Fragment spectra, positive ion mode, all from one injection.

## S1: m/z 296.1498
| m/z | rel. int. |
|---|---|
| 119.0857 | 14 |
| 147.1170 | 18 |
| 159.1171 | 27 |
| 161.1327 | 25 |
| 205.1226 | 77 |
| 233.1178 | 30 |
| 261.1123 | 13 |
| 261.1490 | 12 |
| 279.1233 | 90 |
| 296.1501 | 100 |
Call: C15H22NO5+; most likely C15H18O5 as [M+NH4]+. No structure assigned. Confidence 0.98. RT = 4.4 min.
Fragment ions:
m/z 119.0857 C9H11+
m/z 147.1170 C11H15+
m/z 159.1171 C12H15+
m/z 161.1327 C12H17+
m/z 205.1226 C13H17O2+ (loss of C2H5NO3)
m/z 233.1178 C14H17O3+ (loss of CH5NO2)
m/z 261.1123 C15H17O4+ (loss of H2O + NH3)
m/z 279.1233 C15H19O5+ (loss of NH3)
m/z 296.1501 C15H22NO5+ precursor

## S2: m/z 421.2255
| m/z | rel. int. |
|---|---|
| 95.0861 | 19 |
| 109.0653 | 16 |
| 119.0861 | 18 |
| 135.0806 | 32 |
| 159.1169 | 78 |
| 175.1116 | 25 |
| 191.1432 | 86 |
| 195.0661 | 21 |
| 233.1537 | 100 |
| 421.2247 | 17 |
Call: The ion is C23H33O7+. Confidence 0.98. RT = 4.5 min.
Fragment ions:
m/z 95.0861 C7H11+
m/z 109.0653 C7H9O+
m/z 119.0861 C9H11+
m/z 135.0806 C9H11O+
m/z 159.1169 C12H15+
m/z 175.1116 C12H15O+
m/z 191.1432 C13H19O+
m/z 195.0661 C10H11O4+
m/z 233.1537 C15H21O2+
m/z 421.2247 C23H33O7+ precursor

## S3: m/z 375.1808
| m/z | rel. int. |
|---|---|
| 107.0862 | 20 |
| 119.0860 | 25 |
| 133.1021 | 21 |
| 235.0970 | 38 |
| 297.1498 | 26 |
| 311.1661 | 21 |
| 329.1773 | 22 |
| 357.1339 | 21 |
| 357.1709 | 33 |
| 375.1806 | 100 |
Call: The ion is C21H27O6+. Confidence 0.99. RT = 4.5 min.
Fragment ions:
m/z 107.0862 C8H11+
m/z 119.0860 C9H11+
m/z 133.1021 C10H13+
m/z 235.0970 C13H15O4+
m/z 297.1498 C19H21O3+ (loss of C2H6O3)
m/z 311.1661 C20H23O3+ (loss of CH2O2 + H2O)
m/z 329.1773 C20H25O4+ (loss of CH2O2)
m/z 357.1709 C21H25O5+ (loss of H2O)
m/z 375.1806 C21H27O6+ precursor

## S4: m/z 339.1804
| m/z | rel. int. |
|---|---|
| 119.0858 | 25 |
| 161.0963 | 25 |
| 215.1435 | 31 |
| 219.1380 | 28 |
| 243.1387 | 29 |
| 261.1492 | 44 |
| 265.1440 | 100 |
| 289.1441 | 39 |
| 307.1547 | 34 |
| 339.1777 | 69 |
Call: Unassigned. RT = 4.5 min

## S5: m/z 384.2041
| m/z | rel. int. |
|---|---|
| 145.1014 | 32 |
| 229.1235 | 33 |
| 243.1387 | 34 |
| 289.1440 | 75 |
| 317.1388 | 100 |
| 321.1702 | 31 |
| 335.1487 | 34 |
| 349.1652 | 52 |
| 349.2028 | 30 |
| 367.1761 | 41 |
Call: C19H30NO7+; most likely C19H26O7 as [M+NH4]+. No structure assigned. Confidence 0.97. RT = 4.6 min.
Fragment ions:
m/z 145.1014 C11H13+
m/z 243.1387 C16H19O2+
m/z 289.1440 C17H21O4+ (loss of C2H9NO3)
m/z 317.1388 C18H21O5+ (loss of CH9NO2)
m/z 321.1702 C18H25O5+ (loss of CH5NO2)
m/z 335.1487 C18H23O6+ (loss of CH7NO)
m/z 349.1652 C19H25O6+ (loss of H2O + NH3)
m/z 367.1761 C19H27O7+ (loss of NH3)

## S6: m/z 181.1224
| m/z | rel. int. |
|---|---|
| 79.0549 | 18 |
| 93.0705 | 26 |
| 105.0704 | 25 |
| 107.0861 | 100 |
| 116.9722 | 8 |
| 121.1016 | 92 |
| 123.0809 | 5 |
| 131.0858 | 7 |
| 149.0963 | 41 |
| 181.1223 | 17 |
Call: The ion is C11H17O2+. Confidence 1.00. RT = 4.6 min.
Fragment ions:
m/z 79.0549 C6H7+
m/z 93.0705 C7H9+ (loss of C4H8O2)
m/z 105.0704 C8H9+ (loss of C3H8O2)
m/z 107.0861 C8H11+ (loss of C3H6O2)
m/z 121.1016 C9H13+ (loss of C2H4O2)
m/z 123.0809 C8H11O+ (loss of C3H6O)
m/z 131.0858 C10H11+ (loss of CH6O2)
m/z 149.0963 C10H13O+ (loss of CH4O)
m/z 181.1223 C11H17O2+ precursor

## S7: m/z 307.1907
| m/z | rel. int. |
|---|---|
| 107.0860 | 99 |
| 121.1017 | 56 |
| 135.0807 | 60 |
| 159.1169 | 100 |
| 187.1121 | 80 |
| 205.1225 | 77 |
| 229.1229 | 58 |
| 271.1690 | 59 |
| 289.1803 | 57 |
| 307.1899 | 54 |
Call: The ion is C18H27O4+. Confidence 1.00. RT = 4.6 min.
Fragment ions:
m/z 107.0860 C8H11+
m/z 121.1017 C9H13+
m/z 135.0807 C9H11O+
m/z 159.1169 C12H15+
m/z 187.1121 C13H15O+
m/z 205.1225 C13H17O2+
m/z 229.1229 C15H17O2+ (loss of C3H10O2)
m/z 271.1690 C18H23O2+ (loss of 2 H2O)
m/z 289.1803 C18H25O3+ (loss of H2O)
m/z 307.1899 C18H27O4+ precursor

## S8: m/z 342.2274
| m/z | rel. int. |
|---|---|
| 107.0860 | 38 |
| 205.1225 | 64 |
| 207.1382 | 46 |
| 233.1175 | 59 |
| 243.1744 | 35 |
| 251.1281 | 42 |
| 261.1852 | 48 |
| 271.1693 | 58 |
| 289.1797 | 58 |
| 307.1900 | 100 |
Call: C18H32NO5+; most likely C18H28O5 as [M+NH4]+. No structure assigned. Confidence 0.99. RT = 4.6 min.
Fragment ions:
m/z 107.0860 C8H11+
m/z 207.1382 C13H19O2+
m/z 243.1744 C17H23O+ (loss of CH9NO4)
m/z 261.1852 C17H25O2+ (loss of CH7NO3)
m/z 271.1693 C18H23O2+ (loss of H9NO3)
m/z 289.1797 C18H25O3+ (loss of 2 H2O + NH3)
m/z 307.1900 C18H27O4+ (loss of H2O + NH3)

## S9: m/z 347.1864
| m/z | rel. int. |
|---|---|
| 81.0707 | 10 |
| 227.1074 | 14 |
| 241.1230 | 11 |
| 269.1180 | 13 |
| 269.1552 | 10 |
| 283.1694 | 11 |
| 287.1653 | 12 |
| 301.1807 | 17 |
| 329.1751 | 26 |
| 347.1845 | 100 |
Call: No annotation. RT = 4.6 min

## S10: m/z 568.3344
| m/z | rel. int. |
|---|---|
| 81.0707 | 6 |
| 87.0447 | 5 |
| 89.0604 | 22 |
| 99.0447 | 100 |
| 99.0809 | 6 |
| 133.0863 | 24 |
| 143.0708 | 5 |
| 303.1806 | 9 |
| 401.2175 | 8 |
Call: C26H50NO12+; most likely C26H46O12 as [M+NH4]+. No structure assigned. Class: Carboxylic acids and derivatives. Confidence 0.98. RT = 4.7 min.
Fragment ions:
m/z 81.0707 C6H9+
m/z 87.0447 C4H7O2+
m/z 89.0604 C4H9O2+
m/z 99.0447 C5H7O2+
m/z 99.0809 C6H11O+
m/z 133.0863 C6H13O3+
m/z 143.0708 C7H11O3+
m/z 303.1806 C15H27O6+

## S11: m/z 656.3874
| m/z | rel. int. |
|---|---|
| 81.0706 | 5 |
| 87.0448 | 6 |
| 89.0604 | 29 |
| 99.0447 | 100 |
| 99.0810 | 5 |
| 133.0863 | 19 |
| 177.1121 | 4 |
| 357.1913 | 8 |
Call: C30H58NO14+; most likely C30H54O14 as [M+NH4]+. No structure assigned. Class: Carboxylic acids and derivatives. Confidence 0.99. RT = 4.7 min.
Fragment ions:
m/z 81.0706 C6H9+
m/z 87.0448 C4H7O2+
m/z 89.0604 C4H9O2+
m/z 99.0447 C5H7O2+
m/z 99.0810 C6H11O+
m/z 133.0863 C6H13O3+
m/z 177.1121 C8H17O4+
m/z 357.1913 C18H29O7+

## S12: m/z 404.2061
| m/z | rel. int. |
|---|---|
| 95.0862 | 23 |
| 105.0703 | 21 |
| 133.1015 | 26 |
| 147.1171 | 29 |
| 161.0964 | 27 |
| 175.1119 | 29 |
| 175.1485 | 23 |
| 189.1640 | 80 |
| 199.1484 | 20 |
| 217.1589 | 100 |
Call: C22H30NO6+; most likely C22H26O6 as [M+NH4]+. No structure assigned. Class: Prenol lipids. Confidence 0.99. RT = 4.7 min.
Fragment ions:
m/z 95.0862 C7H11+
m/z 105.0703 C8H9+
m/z 133.1015 C10H13+
m/z 147.1171 C11H15+
m/z 161.0964 C11H13O+
m/z 175.1119 C12H15O+
m/z 175.1485 C13H19+
m/z 189.1640 C14H21+
m/z 199.1484 C15H19+
m/z 217.1589 C15H21O+

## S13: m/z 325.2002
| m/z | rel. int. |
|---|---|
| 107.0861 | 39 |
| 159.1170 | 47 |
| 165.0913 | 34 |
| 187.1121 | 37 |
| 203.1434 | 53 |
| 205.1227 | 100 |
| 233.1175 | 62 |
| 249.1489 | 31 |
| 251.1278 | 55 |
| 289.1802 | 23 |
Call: The ion is C18H29O5+. Confidence 0.99. RT = 4.8 min.
Fragment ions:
m/z 107.0861 C8H11+
m/z 159.1170 C12H15+
m/z 165.0913 C10H13O2+
m/z 203.1434 C14H19O+
m/z 205.1227 C13H17O2+
m/z 249.1489 C15H21O3+ (loss of C3H8O2)
m/z 251.1278 C14H19O4+ (loss of C4H10O)
m/z 289.1802 C18H25O3+ (loss of 2 H2O)

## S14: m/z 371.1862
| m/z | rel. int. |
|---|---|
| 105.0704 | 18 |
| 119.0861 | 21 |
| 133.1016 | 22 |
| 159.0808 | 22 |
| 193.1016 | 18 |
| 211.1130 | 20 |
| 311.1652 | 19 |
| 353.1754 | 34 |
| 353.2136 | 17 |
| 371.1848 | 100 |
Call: The ion is C22H27O5+. Confidence 0.92. RT = 4.8 min.
Fragment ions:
m/z 105.0704 C8H9+
m/z 119.0861 C9H11+
m/z 133.1016 C10H13+
m/z 159.0808 C11H11O+
m/z 193.1016 C15H13+
m/z 211.1130 C15H15O+
m/z 311.1652 C20H23O3+ (loss of C2H4O2)
m/z 353.1754 C22H25O4+ (loss of H2O)
m/z 371.1848 C22H27O5+ precursor

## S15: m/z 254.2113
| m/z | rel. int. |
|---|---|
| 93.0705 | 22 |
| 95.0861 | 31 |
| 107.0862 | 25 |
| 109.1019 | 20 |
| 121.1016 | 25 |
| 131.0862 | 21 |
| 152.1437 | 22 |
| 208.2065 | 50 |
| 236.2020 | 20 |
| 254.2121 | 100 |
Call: The ion is C15H28NO2+. Confidence 0.99. RT = 4.8 min.
Fragment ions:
m/z 93.0705 C7H9+
m/z 95.0861 C7H11+
m/z 107.0862 C8H11+
m/z 109.1019 C8H13+
m/z 121.1016 C9H13+
m/z 131.0862 C10H11+
m/z 152.1437 C10H18N+
m/z 208.2065 C14H26N+ (loss of CH2O2)
m/z 236.2020 C15H26NO+ (loss of H2O)
m/z 254.2121 C15H28NO2+ precursor

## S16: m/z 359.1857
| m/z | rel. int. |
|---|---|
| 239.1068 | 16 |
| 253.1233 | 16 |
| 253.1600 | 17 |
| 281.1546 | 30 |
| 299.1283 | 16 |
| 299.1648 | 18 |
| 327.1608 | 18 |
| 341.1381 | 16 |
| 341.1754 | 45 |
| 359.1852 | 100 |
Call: The ion is C21H27O5+. Confidence 0.99. RT = 4.8 min.
Fragment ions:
m/z 239.1068 C16H15O2+
m/z 253.1233 C17H17O2+
m/z 253.1600 C18H21O+
m/z 281.1546 C19H21O2+ (loss of C2H6O3)
m/z 299.1283 C18H19O4+ (loss of C3H8O)
m/z 299.1648 C19H23O3+ (loss of C2H4O2)
m/z 327.1608 C20H23O4+ (loss of CH4O)
m/z 341.1754 C21H25O4+ (loss of H2O)
m/z 359.1852 C21H27O5+ precursor

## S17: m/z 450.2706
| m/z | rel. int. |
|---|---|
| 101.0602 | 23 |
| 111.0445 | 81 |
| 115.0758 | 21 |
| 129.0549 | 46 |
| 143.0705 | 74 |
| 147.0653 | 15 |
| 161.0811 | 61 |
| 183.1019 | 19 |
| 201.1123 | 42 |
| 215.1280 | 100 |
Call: C21H40NO9+; most likely C21H36O9 as [M+NH4]+. No structure assigned. Confidence 0.98. RT = 4.9 min.
Fragment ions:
m/z 101.0602 C5H9O2+
m/z 111.0445 C6H7O2+
m/z 115.0758 C6H11O2+
m/z 129.0549 C6H9O3+
m/z 143.0705 C7H11O3+
m/z 147.0653 C6H11O4+
m/z 161.0811 C7H13O4+
m/z 183.1019 C10H15O3+
m/z 201.1123 C10H17O4+
m/z 215.1280 C11H19O4+

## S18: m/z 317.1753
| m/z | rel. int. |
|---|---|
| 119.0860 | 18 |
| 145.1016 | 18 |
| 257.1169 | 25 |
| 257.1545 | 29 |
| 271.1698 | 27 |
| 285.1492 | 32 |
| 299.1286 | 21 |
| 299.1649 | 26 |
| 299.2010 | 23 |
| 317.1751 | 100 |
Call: The ion is C19H25O4+. Confidence 0.99. RT = 4.9 min.
Fragment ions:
m/z 119.0860 C9H11+
m/z 145.1016 C11H13+
m/z 257.1169 C16H17O3+ (loss of C3H8O)
m/z 257.1545 C17H21O2+ (loss of C2H4O2)
m/z 271.1698 C18H23O2+ (loss of CH2O2)
m/z 285.1492 C18H21O3+ (loss of CH4O)
m/z 299.1649 C19H23O3+ (loss of H2O)
m/z 317.1751 C19H25O4+ precursor

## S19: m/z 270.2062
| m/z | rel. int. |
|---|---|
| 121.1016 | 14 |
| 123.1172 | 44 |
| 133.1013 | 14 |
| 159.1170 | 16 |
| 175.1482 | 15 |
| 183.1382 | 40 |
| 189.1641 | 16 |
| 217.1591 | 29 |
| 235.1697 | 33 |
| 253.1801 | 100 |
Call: C15H28NO3+; most likely C15H24O3 as [M+NH4]+. No structure assigned. Confidence 0.95. RT = 4.9 min.
Fragment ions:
m/z 121.1016 C9H13+
m/z 123.1172 C9H15+
m/z 133.1013 C10H13+
m/z 159.1170 C12H15+
m/z 175.1482 C13H19+ (loss of C2H9NO3)
m/z 183.1382 C11H19O2+ (loss of C4H9NO)
m/z 189.1641 C14H21+ (loss of CH7NO3)
m/z 217.1591 C15H21O+ (loss of 2 H2O + NH3)
m/z 235.1697 C15H23O2+ (loss of H2O + NH3)
m/z 253.1801 C15H25O3+ (loss of NH3)

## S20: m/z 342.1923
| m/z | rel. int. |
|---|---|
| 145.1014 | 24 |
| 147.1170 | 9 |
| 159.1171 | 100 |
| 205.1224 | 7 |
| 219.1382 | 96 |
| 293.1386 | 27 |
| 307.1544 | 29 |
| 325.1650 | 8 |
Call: C17H28NO6+; most likely C17H24O6 as [M+NH4]+. No structure assigned. Confidence 0.95. RT = 4.9 min.
Fragment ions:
m/z 145.1014 C11H13+
m/z 147.1170 C11H15+
m/z 159.1171 C12H15+
m/z 205.1224 C13H17O2+
m/z 219.1382 C14H19O2+
m/z 293.1386 C16H21O5+ (loss of CH7NO)
m/z 307.1544 C17H23O5+ (loss of H2O + NH3)
m/z 325.1650 C17H25O6+ (loss of NH3)

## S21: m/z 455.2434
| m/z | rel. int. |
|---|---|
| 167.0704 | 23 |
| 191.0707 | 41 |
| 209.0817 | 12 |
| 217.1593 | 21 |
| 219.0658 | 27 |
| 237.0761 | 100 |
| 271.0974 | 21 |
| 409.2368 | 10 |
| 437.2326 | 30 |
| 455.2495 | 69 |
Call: Unknown. RT = 5.0 min

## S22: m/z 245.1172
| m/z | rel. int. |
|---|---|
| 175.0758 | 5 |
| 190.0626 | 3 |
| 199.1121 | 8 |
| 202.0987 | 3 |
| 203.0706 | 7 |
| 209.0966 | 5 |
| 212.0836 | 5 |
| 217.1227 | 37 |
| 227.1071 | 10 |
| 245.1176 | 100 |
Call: The ion is C15H17O3+. Confidence 1.00. RT = 5.0 min.
Fragment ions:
m/z 175.0758 C11H11O2+ (loss of C4H6O)
m/z 199.1121 C14H15O+ (loss of CH2O2)
m/z 203.0706 C12H11O3+ (loss of C3H6)
m/z 209.0966 C15H13O+ (loss of 2 H2O)
m/z 212.0836 C14H12O2+•
m/z 217.1227 C14H17O2+ (loss of CO)
m/z 227.1071 C15H15O2+ (loss of H2O)
m/z 245.1176 C15H17O3+ precursor

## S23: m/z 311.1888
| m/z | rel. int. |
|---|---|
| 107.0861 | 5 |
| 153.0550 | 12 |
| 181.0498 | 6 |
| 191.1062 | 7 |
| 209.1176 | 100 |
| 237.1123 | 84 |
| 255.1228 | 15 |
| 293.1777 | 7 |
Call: Unassigned. RT = 5.1 min

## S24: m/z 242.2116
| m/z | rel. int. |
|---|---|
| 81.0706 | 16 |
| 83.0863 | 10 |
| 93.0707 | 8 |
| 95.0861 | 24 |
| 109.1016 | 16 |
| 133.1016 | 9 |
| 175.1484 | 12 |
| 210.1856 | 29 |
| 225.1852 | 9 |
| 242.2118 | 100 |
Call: The ion is C14H28NO2+. Confidence 1.00. RT = 5.1 min.
Fragment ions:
m/z 81.0706 C6H9+
m/z 83.0863 C6H11+
m/z 93.0707 C7H9+
m/z 95.0861 C7H11+
m/z 109.1016 C8H13+
m/z 133.1016 C10H13+
m/z 175.1484 C13H19+ (loss of CH9NO2)
m/z 210.1856 C13H24NO+ (loss of CH4O)
m/z 225.1852 C14H25O2+ (loss of NH3)
m/z 242.2118 C14H28NO2+ precursor

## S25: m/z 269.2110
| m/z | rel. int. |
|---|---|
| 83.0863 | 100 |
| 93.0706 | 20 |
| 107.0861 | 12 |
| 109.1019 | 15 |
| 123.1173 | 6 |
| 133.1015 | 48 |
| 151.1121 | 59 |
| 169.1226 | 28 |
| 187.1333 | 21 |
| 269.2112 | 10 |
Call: The ion is C16H29O3+. Confidence 0.99. RT = 5.1 min.
Fragment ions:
m/z 83.0863 C6H11+
m/z 93.0706 C7H9+
m/z 107.0861 C8H11+
m/z 109.1019 C8H13+
m/z 123.1173 C9H15+
m/z 133.1015 C10H13+
m/z 151.1121 C10H15O+
m/z 169.1226 C10H17O2+
m/z 187.1333 C10H19O3+ (loss of C6H10)
m/z 269.2112 C16H29O3+ precursor

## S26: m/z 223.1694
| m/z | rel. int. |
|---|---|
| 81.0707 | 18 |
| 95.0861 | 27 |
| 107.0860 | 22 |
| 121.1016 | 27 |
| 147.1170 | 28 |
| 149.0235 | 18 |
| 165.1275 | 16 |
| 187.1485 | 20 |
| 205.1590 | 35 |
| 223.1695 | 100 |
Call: The ion is C14H23O2+. Confidence 1.00. RT = 5.2 min.
Fragment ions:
m/z 81.0707 C6H9+
m/z 95.0861 C7H11+
m/z 107.0860 C8H11+
m/z 121.1016 C9H13+
m/z 147.1170 C11H15+ (loss of C3H8O2)
m/z 165.1275 C11H17O+ (loss of C3H6O)
m/z 187.1485 C14H19+ (loss of 2 H2O)
m/z 205.1590 C14H21O+ (loss of H2O)
m/z 223.1695 C14H23O2+ precursor

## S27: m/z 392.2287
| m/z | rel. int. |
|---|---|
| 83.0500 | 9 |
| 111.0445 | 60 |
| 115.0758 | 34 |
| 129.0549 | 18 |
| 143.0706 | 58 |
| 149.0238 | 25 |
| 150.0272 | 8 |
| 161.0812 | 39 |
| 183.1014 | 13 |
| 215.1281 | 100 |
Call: C18H34NO8+; most likely C18H30O8 as [M+NH4]+. No structure assigned. Confidence 0.97. RT = 5.2 min.
Fragment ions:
m/z 83.0500 C5H7O+
m/z 111.0445 C6H7O2+
m/z 115.0758 C6H11O2+
m/z 129.0549 C6H9O3+
m/z 143.0706 C7H11O3+
m/z 149.0238 C8H5O3+
m/z 161.0812 C7H13O4+
m/z 183.1014 C10H15O3+
m/z 215.1281 C11H19O4+
Ranked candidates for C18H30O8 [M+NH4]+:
0.31 COC(=O)CCCCC(=O)OCCCCOC(=O)CCCCC(=O)OC
0.69 not listed

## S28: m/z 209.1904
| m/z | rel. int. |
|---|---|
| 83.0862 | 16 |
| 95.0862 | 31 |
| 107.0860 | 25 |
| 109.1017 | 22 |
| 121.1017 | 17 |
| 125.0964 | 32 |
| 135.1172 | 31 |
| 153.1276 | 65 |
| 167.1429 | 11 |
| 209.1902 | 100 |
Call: The ion is C14H25O+. Confidence 1.00. RT = 5.2 min.
Fragment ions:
m/z 83.0862 C6H11+
m/z 95.0862 C7H11+
m/z 107.0860 C8H11+
m/z 109.1017 C8H13+
m/z 121.1017 C9H13+ (loss of C5H12O)
m/z 125.0964 C8H13O+ (loss of C6H12)
m/z 135.1172 C10H15+ (loss of C4H10O)
m/z 153.1276 C10H17O+ (loss of C4H8)
m/z 167.1429 C11H19O+ (loss of C3H6)
m/z 209.1902 C14H25O+ precursor

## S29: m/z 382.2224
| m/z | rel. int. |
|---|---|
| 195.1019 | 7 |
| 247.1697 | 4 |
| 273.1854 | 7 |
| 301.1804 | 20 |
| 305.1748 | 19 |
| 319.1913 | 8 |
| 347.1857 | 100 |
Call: C20H32NO6+; most likely C20H28O6 as [M+NH4]+. No structure assigned. Confidence 0.99. RT = 5.2 min.
Fragment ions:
m/z 195.1019 C11H15O3+
m/z 247.1697 C16H23O2+
m/z 273.1854 C18H25O2+
m/z 301.1804 C19H25O3+ (loss of CH7NO3)
m/z 305.1748 C18H25O4+ (loss of C2H7NO2)
m/z 319.1913 C19H27O4+ (loss of CH5NO2)
m/z 347.1857 C20H27O5+ (loss of H2O + NH3)

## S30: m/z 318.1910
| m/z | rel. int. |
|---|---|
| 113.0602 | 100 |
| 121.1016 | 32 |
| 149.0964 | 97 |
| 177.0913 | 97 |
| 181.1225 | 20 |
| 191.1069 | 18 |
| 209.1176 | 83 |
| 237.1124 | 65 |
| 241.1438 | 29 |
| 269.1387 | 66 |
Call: C15H28NO6+; most likely C15H24O6 as [M+NH4]+. No structure assigned. Confidence 1.00. RT = 5.2 min.
Fragment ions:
m/z 113.0602 C6H9O2+
m/z 121.1016 C9H13+
m/z 149.0964 C10H13O+
m/z 181.1225 C11H17O2+
m/z 191.1069 C12H15O2+
m/z 209.1176 C12H17O3+
m/z 237.1124 C13H17O4+ (loss of C2H11NO2)
m/z 241.1438 C13H21O4+ (loss of C2H7NO2)
m/z 269.1387 C14H21O5+ (loss of CH7NO)

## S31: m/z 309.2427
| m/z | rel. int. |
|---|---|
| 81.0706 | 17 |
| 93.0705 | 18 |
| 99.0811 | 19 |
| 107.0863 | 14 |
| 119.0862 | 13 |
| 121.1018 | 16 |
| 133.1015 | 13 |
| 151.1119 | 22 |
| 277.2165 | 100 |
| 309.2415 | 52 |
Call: Not annotated. RT = 5.3 min

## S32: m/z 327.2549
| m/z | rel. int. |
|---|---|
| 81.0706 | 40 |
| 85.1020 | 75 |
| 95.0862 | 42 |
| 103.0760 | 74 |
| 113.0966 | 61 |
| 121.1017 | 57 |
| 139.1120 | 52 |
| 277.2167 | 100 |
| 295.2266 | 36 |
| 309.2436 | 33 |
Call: C19H35O4+; most likely C19H34O4 as [M+H]+. No structure assigned. Class: Fatty Acyls. Confidence 0.94. RT = 5.3 min.
Fragment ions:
m/z 81.0706 C6H9+
m/z 85.1020 C6H13+
m/z 95.0862 C7H11+
m/z 103.0760 C5H11O2+
m/z 113.0966 C7H13O+
m/z 121.1017 C9H13+
m/z 139.1120 C9H15O+
m/z 277.2167 C18H29O2+ (loss of CH6O2)
m/z 295.2266 C18H31O3+ (loss of CH4O)
m/z 309.2436 C19H33O3+ (loss of H2O)

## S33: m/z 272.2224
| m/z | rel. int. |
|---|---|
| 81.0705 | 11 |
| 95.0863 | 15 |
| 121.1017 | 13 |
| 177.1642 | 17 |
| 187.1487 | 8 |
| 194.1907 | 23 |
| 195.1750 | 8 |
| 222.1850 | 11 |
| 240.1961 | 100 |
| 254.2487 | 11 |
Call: The ion is C15H30NO3+. Confidence 1.00. RT = 5.3 min.
Fragment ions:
m/z 81.0705 C6H9+
m/z 95.0863 C7H11+
m/z 121.1017 C9H13+
m/z 177.1642 C13H21+ (loss of C2H9NO3)
m/z 187.1487 C14H19+ (loss of CH11NO3)
m/z 194.1907 C13H24N+ (loss of C2H6O3)
m/z 195.1750 C13H23O+ (loss of C2H7NO2)
m/z 222.1850 C14H24NO+ (loss of CH6O2)
m/z 240.1961 C14H26NO2+ (loss of CH4O)

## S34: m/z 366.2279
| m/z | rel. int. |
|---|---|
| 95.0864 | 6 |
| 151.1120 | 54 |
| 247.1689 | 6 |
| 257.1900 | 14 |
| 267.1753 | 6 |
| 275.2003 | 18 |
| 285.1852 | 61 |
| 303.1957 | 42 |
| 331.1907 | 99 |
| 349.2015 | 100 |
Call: C20H32NO5+; most likely C20H28O5 as [M+NH4]+. No structure assigned. Class: Prenol lipids. Confidence 0.97. RT = 5.3 min.
Fragment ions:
m/z 95.0864 C7H11+
m/z 151.1120 C10H15O+
m/z 257.1900 C18H25O+
m/z 267.1753 C19H23O+ (loss of CH9NO4)
m/z 275.2003 C18H27O2+ (loss of C2H5NO3)
m/z 285.1852 C19H25O2+ (loss of CH7NO3)
m/z 303.1957 C19H27O3+ (loss of CH5NO2)
m/z 331.1907 C20H27O4+ (loss of H2O + NH3)
m/z 349.2015 C20H29O5+ (loss of NH3)

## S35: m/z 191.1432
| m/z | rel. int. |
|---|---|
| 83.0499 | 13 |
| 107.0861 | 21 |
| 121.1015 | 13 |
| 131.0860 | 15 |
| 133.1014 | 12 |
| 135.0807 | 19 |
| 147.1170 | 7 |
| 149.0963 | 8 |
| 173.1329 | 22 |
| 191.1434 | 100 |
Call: The ion is C13H19O+. Confidence 1.00. RT = 5.4 min.
Fragment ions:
m/z 83.0499 C5H7O+
m/z 107.0861 C8H11+ (loss of C5H8O)
m/z 121.1015 C9H13+ (loss of C4H6O)
m/z 131.0860 C10H11+ (loss of C3H8O)
m/z 133.1014 C10H13+ (loss of C3H6O)
m/z 135.0807 C9H11O+ (loss of C4H8)
m/z 147.1170 C11H15+ (loss of C2H4O)
m/z 149.0963 C10H13O+ (loss of C3H6)
m/z 173.1329 C13H17+ (loss of H2O)
m/z 191.1434 C13H19O+ precursor

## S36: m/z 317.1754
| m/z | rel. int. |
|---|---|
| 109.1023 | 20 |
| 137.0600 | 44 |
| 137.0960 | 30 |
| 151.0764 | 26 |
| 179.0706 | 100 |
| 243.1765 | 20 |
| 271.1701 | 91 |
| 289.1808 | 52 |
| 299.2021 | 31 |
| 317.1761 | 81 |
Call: The ion is C19H25O4+. Confidence 0.99. RT = 5.4 min.
Fragment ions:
m/z 109.1023 C8H13+
m/z 137.0600 C8H9O2+
m/z 137.0960 C9H13O+
m/z 151.0764 C9H11O2+
m/z 179.0706 C10H11O3+
m/z 243.1765 C17H23O+ (loss of C2H2O3)
m/z 271.1701 C18H23O2+ (loss of CH2O2)
m/z 289.1808 C18H25O3+ (loss of CO)
m/z 317.1761 C19H25O4+ precursor

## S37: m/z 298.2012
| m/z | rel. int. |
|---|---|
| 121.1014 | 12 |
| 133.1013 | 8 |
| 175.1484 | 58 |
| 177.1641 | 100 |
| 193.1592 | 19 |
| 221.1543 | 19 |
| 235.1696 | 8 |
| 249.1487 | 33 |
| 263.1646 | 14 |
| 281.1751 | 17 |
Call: The ion is C16H28NO4+. Confidence 1.00. RT = 5.5 min.
Fragment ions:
m/z 121.1014 C9H13+
m/z 133.1013 C10H13+
m/z 175.1484 C13H19+
m/z 177.1641 C13H21+
m/z 193.1592 C13H21O+
m/z 221.1543 C14H21O2+ (loss of C2H7NO2)
m/z 235.1696 C15H23O2+ (loss of CH5NO2)
m/z 249.1487 C15H21O3+ (loss of CH7NO)
m/z 263.1646 C16H23O3+ (loss of H2O + NH3)
m/z 281.1751 C16H25O4+ (loss of NH3)

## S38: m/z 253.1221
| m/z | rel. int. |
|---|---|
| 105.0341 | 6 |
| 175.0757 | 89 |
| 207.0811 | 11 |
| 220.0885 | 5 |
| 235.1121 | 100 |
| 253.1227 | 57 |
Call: C17H17O2+; most likely C17H16O2 as [M+H]+. No structure assigned. Confidence 0.99. RT = 5.5 min.
Fragment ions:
m/z 105.0341 C7H5O+
m/z 175.0757 C11H11O2+ (loss of C6H6)
m/z 207.0811 C15H11O+ (loss of C2H6O)
m/z 235.1121 C17H15O+ (loss of H2O)
m/z 253.1227 C17H17O2+ precursor

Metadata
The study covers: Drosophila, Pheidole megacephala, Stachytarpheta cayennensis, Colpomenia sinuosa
Mass spectrometer: Q Exactive
Method: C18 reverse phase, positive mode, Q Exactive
Latitude and longitude as deposited: 21.59 N, 157.96 W
Extract: methanol (100%)
Material: seawater dissolved organic matter
Dataset: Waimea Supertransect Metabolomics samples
